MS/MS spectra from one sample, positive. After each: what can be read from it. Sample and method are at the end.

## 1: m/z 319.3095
319.309   100 precursor, 109.075   14 C6H9N2+, 137.106   3 C8H13N2+, 122.084   2, 304.284   2, 121.076   2 C7H9N2+, 123.094   1, 135.091   1 C8H11N2+, 302.278   1, 110.074   1, 184.893   1, 305.291   1 C20H37N2+ (CH2 lost), 150.104   1, 291.286   1, 149.106   1 C9H13N2+, 108.069   1, 290.273   1, 96.062   1
Result: Ion formula C21H39N2+; adduct and structure open. Estimated probability 0.99. Observed at 8.7 min.

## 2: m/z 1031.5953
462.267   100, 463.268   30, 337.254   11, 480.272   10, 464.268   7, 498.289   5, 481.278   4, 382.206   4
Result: Ion formula C52H91N2O14S2+; adduct and structure open. Estimated probability 1.00. Observed at 3.9 min.
Chance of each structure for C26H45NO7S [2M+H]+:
  Taurocholic acid, CC(CCC(=O)NCCS(=O)(=O)O)C1CCC2C3C(O)CC4CC(O)CCC4(C)C3CC(O)C12C 0.30
  CC1CC(O)CC2CC(O)C3C(CC(O)C4(C)C(C(C)CCC(=O)NCCS(=O)(=O)O)CCC34)C12 0.03
  none of these 0.67

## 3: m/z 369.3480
147.117   100 C11H15+, 161.132   79 C12H17+, 109.100   48 C8H13+, 135.115   47 C10H15+, 105.068   35 C8H9+, 369.349   34 precursor, 133.101   32 C10H13+, 175.148   29 C13H19+, 107.085   29 C8H11+, 119.085   26 C9H11+, 149.129   25, 95.085   24 C7H11+, 215.175   21, 121.100   20 C9H13+, 159.118   19, 201.164   19 C15H21+, 123.116   17 C9H15+, 259.241   16 C19H31+
Result: Ion formula C27H45+; adduct and structure open. Estimated probability 1.00. Observed at 9.2 min.

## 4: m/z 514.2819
335.235   100 C24H31O+, 208.062   48 C7H14NO4S+, 126.021   39 C2H8NO3S+, 353.246   37, 211.148   32 C16H19+, 336.240   25, 253.158   22, 227.142   20 C16H19O+, 337.250   19 C24H33O+, 460.251   19 C26H38NO4S+ (3 H2O lost), 462.266   17, 317.222   17 C24H29+, 478.262   16 C26H40NO5S+ (2 H2O lost), 199.147   14 C15H19+, 209.132   13 C16H17+, 213.162   13 C16H21+, 496.272   9 C26H42NO6S+ (H2O lost), 185.130   9 C14H17+
Result: Ion formula C26H44NO7S+; adduct and structure open. Estimated probability 1.00. Observed at 4.0 min.

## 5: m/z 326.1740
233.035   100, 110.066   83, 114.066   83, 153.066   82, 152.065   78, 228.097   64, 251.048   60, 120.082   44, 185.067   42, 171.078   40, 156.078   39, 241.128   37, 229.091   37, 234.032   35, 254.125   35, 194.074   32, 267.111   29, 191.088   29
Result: Not annotated. Observed at 3.4 min.

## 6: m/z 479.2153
235.109   100, 120.080   16 C8H10N+, 116.070   16 C5H10NO2+, 263.102   16 C13H15N2O4+, 236.108   12 C16H14NO+, 217.117   12 C9H17N2O4+, 217.099   11 C17H13+, 199.109   8, 227.100   7, 175.086   6 C10H11N2O+, 190.084   5 C11H12NO2+, 318.144   5, 186.089   5, 235.055   4, 136.077   4, 136.062   4, 108.045   3, 202.092   3
Result: C22H31N4O8+; most likely C22H30N4O8 as [M+H]+. No structure assigned. Estimated probability 0.92. Observed at 2.6 min.
Chance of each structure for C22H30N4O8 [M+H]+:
  CC(O)C(NC(=O)C(Cc1ccccc1)NC(=O)C(N)CC(=O)O)C(=O)N1CCCC1C(=O)O (in silico) 0.21
  none of these 0.79

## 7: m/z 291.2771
291.278   100 precursor, 109.075   18 C6H9N2+, 108.069   6, 122.080   5, 276.249   3, 121.081   3, 136.078   2, 110.087   2, 248.224   2, 274.252   2 C19H32N+ (NH3 lost)
Result: Ion formula C19H35N2+; adduct and structure open. Estimated probability 0.99. Observed at 8.2 min.

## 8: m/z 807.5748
415.280   100, 433.287   26, 416.284   25, 357.281   7 C24H37O2+, 434.289   7, 417.286   5, 416.212   4
Result: Ion formula C48H80NaO8+; adduct and structure open. Estimated probability 0.97. Observed at 5.6 min.

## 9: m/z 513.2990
335.233   100, 460.248   84 C26H38NO4S+ (2 H2O + NH3 lost), 126.022   75 C2H8NO3S+, 353.244   65, 478.263   63 C26H40NO5S+ (H2O + NH3 lost), 352.263   62, 208.064   61 C7H14NO4S+, 495.287   54 C26H43N2O5S+ (H2O lost), 370.270   54, 477.277   41 C26H41N2O4S+ (2 H2O lost), 177.131   38 C9H21OS+, 159.116   36 C12H15+, 229.156   31, 317.224   28, 121.064   27 C8H9O+, 479.273   26, 137.096   25 C9H13O+, 157.105   24 C9H17S+
Result: Ion formula C26H45N2O6S+; adduct and structure open. Class: Steroids and steroid derivatives. Estimated probability 0.96. Observed at 3.4 min.

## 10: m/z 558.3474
522.323   100 C29H48NO5S+ (2 H2O lost), 215.181   62, 201.164   59 C15H21+, 126.021   51 C2H8NO3S+, 504.312   37 C29H46NO4S+ (3 H2O lost), 161.133   34 C12H17+, 523.321   33, 189.163   30 C14H21+, 255.210   26 C19H27+, 175.150   26 C10H23S+, 321.258   25 C21H37S+, 236.062   24, 250.109   21, 243.211   20, 147.118   20, 135.116   18 C10H15+, 379.295   18 C27H39O+, 502.300   18
Result: C29H52NO7S+; most likely C29H51NO7S as [M+H]+. No structure assigned. Estimated probability 0.96. Observed at 5.0 min.
Chance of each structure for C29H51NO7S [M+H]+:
  CC(CCC(O)C(C)C(=O)NCCS(=O)(=O)O)C1CCC2C3C(O)CC4CC(O)CCC4(C)C3CCC12C (in silico) 0.07
  CC(CC(O)C(=O)NCCS(=O)(=O)O)C1CCC2C3C(CCC12C)C1(C)CCC(O)CC1CC3(O)C(C)C (in silico) 0.03
  none of these 0.90

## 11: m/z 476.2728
433.229   100 C19H39NaO7P+ (C2H5N lost), 313.274   66 C19H37O3+, 195.001   33, 434.231   21, 415.217   16 C19H37NaO6P+ (C2H7NO lost), 314.277   15, 120.964   8, 353.266   7 C19H38NaO4+, 476.273   7 precursor, 164.010   6, 313.209   6, 416.237   4, 95.084   4, 354.271   3, 159.112   3, 190.964   3, 315.240   3
Result: C21H44NO7P, [M+Na]+: LPE 16:0 or an isomer (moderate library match). Branching and the place of the chain on the backbone are not determined. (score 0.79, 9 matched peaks). Observed at 5.8 min.

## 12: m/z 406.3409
333.325   100 C22H41N2+ (C2H3NO2 lost), 406.339   68 precursor, 360.335   55 C23H42N3+ (CH2O2 lost), 334.330   22, 362.348   20 C23H44N3+ (CO2 lost), 361.339   14, 95.060   9 C5H7N2+, 355.264   7, 255.209   6, 345.325   4 C23H41N2+ (CH3NO2 lost), 363.344   4, 371.307   4, 268.299   4, 122.065   3, 254.200   3
Result: C24H44N3O2+; most likely C24H43N3O2 as [M+H]+. No structure assigned. Estimated probability 0.97. Observed at 5.4 min.

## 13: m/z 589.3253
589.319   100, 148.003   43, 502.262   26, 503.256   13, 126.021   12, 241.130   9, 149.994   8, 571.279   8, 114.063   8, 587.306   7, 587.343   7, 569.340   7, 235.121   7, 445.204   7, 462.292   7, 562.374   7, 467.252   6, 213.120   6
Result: Unknown. Observed at 3.7 min.

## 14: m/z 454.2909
313.273   100 C19H37O3+, 314.276   18, 257.244   12 C16H33O2+, 311.259   9 C19H35O3+, 109.102   8 C8H13+, 280.261   5 C18H34NO+, 282.279   5 C18H36NO+, 95.086   5 C7H11+, 239.232   4, 135.116   4, 255.223   4, 312.267   3, 275.250   3, 161.133   3
Result: [M+H]+ of LPE 16:0, C21H44NO7P (rule-based lipid annotation). The spectrum gives chain length, not branching or attachment site. Observed at 5.8 min.

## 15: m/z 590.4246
247.205   100 C17H27O+, 291.232   99 C19H31O2+, 133.086   51, 121.065   50 C8H9O+, 165.088   41, 177.115   37, 147.081   31 C10H11O+, 248.206   28, 292.229   23, 209.117   22 C12H17O3+, 149.094   17, 447.265   14, 573.397   13 C31H57O9+ (NH3 lost), 135.079   12 C9H11O+, 163.109   12 C11H15O+, 273.218   12 C19H29O+, 167.103   9, 574.398   9 C30H56NO9+ (CH4 lost)
Result: Ion formula C31H60NO9+; adduct and structure open. Estimated probability 1.00. Observed at 6.5 min.

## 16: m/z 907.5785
313.271   100 C19H37O3+, 454.290   52, 436.278   22, 518.323   20, 314.272   18, 455.294   11, 476.270   10, 282.275   9 C18H36NO+, 459.248   8, 393.241   8, 216.061   7 C5H15NO6P+, 437.290   6, 433.224   5, 519.322   5
Result: Ion formula C42H89N2O14P2+; adduct and structure open. Class: Glycerophospholipids. Estimated probability 1.00. Observed at 5.8 min.

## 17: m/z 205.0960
146.059   100 C9H8NO+ (C2H5NO lost), 118.063   94 C8H8N+ (C3H5NO2 lost), 144.080   79 C10H10N+ (CH3NO2 lost), 143.074   37, 132.080   30 C9H10N+ (C2H3NO2 lost), 188.068   29 C11H10NO2+ (NH3 lost), 115.056   17, 130.064   16 C9H8N+ (C2H5NO2 lost), 159.093   15, 142.062   14, 117.058   14, 170.062   14, 147.066   13, 119.067   10, 160.076   10, 116.060   8, 131.072   7, 143.043   7
Result: Level 3: C11H12N2O2 | [M+H]+ | Tryptophan or isomer | c1(CC(N)C(=O)O)c[nH]c2ccccc12. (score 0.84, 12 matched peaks). Observed at 0.7 min.

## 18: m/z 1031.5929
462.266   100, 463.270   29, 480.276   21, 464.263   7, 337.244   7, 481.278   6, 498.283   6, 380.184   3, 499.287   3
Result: Ion formula C52H91N2O14S2+; adduct and structure open. Class: Steroids and steroid derivatives. Estimated probability 1.00. Observed at 3.8 min.
Chance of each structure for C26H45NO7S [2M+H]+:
  Taurocholic acid, CC(CCC(=O)NCCS(=O)(=O)O)C1CCC2C3C(O)CC4CC(O)CCC4(C)C3CC(O)C12C 0.30
  CC1CC(O)CC2CC(O)C3C(CC(O)C4(C)C(C(C)CCC(=O)NCCS(=O)(=O)O)CCC34)C12 0.03
  none of these 0.67

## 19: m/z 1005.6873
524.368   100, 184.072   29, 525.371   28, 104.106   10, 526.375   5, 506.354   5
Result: Unknown. Observed at 6.4 min.

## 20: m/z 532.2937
478.259   100 C26H40NO5S+ (3 H2O lost), 126.022   83 C2H8NO3S+, 335.237   68, 307.241   50 C23H31+, 253.195   47, 199.149   38, 460.251   38 C26H38NO4S+ (H8O4 lost), 224.053   33, 462.260   30, 353.246   30 C24H33O2+, 480.267   28, 159.118   28 C12H15+, 213.163   27 C16H21+, 479.263   27, 173.132   26 C13H17+, 255.211   22, 225.128   22, 197.132   21 C15H17+
Result: C26H46NO8S+; most likely C26H45NO8S as [M+H]+. No structure assigned. Estimated probability 0.90. Observed at 4.0 min.
Chance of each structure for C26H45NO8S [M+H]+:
  CC(CC(O)C(=O)NCCS(=O)(=O)O)C1CCC2C3C(O)CC4CC(O)CCC4(C)C3CC(O)C12C 0.45
  CC(CC(O)C(=O)NCCS(=O)(=O)O)C1CC(O)C2C3C(O)CC4CC(O)CCC4(C)C3CCC12C 0.07
  none of these 0.48

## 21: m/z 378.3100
305.293   100 C20H37N2+ (C2H3NO2 lost), 332.305   48 C21H38N3+ (CH2O2 lost), 378.311   37 precursor, 334.318   23 C21H40N3+ (CO2 lost), 306.299   20, 95.060   12 C5H7N2+, 333.304   10, 317.298   5 C21H37N2+ (CH3NO2 lost), 240.265   4, 124.091   3
Result: C22H40N3O2+; most likely C22H39N3O2 as [M+H]+. No structure assigned. Estimated probability 0.97. Observed at 5.0 min.
Chance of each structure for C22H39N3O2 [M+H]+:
  CCCCCCCCCCCCCCCC1NC(C(=O)O)Cc2[nH]cnc21 (in silico) 0.19
  none of these 0.81

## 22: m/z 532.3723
473.298   100 C23H47NaO6P+ (C3H9N lost), 104.103   26, 474.302   20, 146.982   16 C2H5NaO4P+, 532.368   15 precursor, 195.003   9, 176.990   8, 339.280   7, 475.307   6, 447.249   4, 247.192   4, 269.049   4, 473.168   3, 164.997   3, 471.277   3
Result: Level 3: C26H56NO6P | [M+Na]+ | LPC O-18:0 or isomer. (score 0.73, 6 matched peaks). Observed at 6.6 min.

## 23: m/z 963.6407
341.303   100 C21H41O3+, 482.322   96, 464.311   29, 342.306   24, 483.325   24, 421.269   10, 465.314   7, 216.062   7 C5H15NO6P+, 310.308   7 C20H40NO+, 484.325   4, 343.312   3
Result: Ion formula C46H97N2O14P2+; adduct and structure open. Estimated probability 0.95. Observed at 6.3 min.

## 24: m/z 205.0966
146.059   100 C9H8NO+ (C2H5NO lost), 118.064   96 C8H8N+ from *c1c[nH]c2ccccc12, 143.071   49, 144.079   38 C10H10N+ (CH3NO2 lost), 132.082   35 C9H10N+ from *Cc1c[nH]c2ccccc12, 159.092   26 C10H11N2+ tryptophan immonium, 170.060   26 C11H8NO+ (H2O + NH3 lost), 188.070   25 C11H10NO2+ (NH3 lost), 115.054   21 C9H7+ (C2H6N2O2 lost), 130.063   13 C9H8N+ indolylmethyl (quinolinium), 142.065   13 C10H8N+ (CH5NO2 lost), 117.059   12, 119.067   9, 160.072   8, 145.080   7, 171.060   7, 147.061   7, 144.047   6
Result: Tryptophan, C11H12N2O2, [M+H]+, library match (level 2). SMILES NC(Cc1c[nH]c2ccccc12)C(=O)O. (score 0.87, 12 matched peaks). Observed at 0.8 min.

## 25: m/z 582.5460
564.531   100 C36H70NO3+ (H2O lost), 534.525   88 C35H68NO2+ (CH4O2 lost), 254.285   64 C17H36N+, 565.533   45, 546.521   42 C36H68NO2+ (2 H2O lost), 488.516   39 C34H66N+ (C2H6O4 lost), 518.527   38 C35H68NO+ (CH2O2 + H2O lost), 535.531   36, 500.520   32 C35H66N+ (CH6O4 lost), 547.532   15, 489.520   14, 490.517   13, 519.531   12, 534.439   8, 501.520   7, 566.533   7, 255.296   7, 250.239   6
Result: C36H72NO4+; most likely C36H71NO4 as [M+H]+. No structure assigned. Estimated probability 0.97. Observed at 8.6 min.
Chance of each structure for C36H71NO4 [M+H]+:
  CCCCCCCCCCCCCC=CC(O)C(CO)NC(CCCCCCCCCCCCCCCC)C(=O)O (in silico) 0.13
  none of these 0.87

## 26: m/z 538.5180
264.267   100 C18H34N+, 265.271   21, 282.278   14 C18H36NO+, 252.269   13 C17H34N+, 283.282   5
Result: [M+H]+ of Cer 18:1;O2/16:0, C34H67NO3 (rule-based lipid annotation). Observed at 9.3 min.

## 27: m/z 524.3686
184.074   100, 104.106   22 C5H14NO+, 341.301   11 C21H41O3+, 521.347   5, 124.998   5 C2H6O4P+, 185.080   4, 342.300   4 C20H40NO3+, 148.004   4
Result: Lipid: LPC 18:0 (C26H54NO7P, [M+H]+). Observed at 6.9 min.

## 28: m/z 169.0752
169.074   100 precursor, 115.055   17 C9H7+ (C2H2N2 lost), 142.065   5 C10H8N+ (HCN lost), 116.062   2, 131.037   2, 146.070   2, 121.085   2
Result: C11H9N2+; most likely C11H8N2 as [M+H]+. No structure assigned. Estimated probability 0.95. Observed at 2.4 min.
Chance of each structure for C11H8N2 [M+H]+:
  Norharman, c1ccc2c(c1)[nH]c1cnccc12 0.18
  5-Carboline, c1ccc2c(c1)[nH]c1ccncc12 0.06
  Carboline, c1ccc2c(c1)[nH]c1ncccc12 0.04
  none of these 0.72

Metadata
Source given for the study: animalia
Instrument: maXis
Preparation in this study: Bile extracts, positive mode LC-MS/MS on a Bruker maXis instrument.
Method: positive mode LC-MS/MS, maXis
Material: bile
Data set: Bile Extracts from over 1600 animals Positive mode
